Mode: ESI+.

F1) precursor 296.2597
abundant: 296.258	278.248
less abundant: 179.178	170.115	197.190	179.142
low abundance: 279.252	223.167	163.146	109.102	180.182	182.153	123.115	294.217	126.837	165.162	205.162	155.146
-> Ion formula C18H34NO2+; adduct and structure open. Confidence 0.91. RT = 4.8 min

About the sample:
Organism: Cyanobacteria
MS platform: maXis
Preparation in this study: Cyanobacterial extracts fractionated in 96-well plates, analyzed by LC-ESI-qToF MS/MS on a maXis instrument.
Run details: method: LC-ESI-qToF MS/MS, maXis
Dataset: Cyanobacteria
Repository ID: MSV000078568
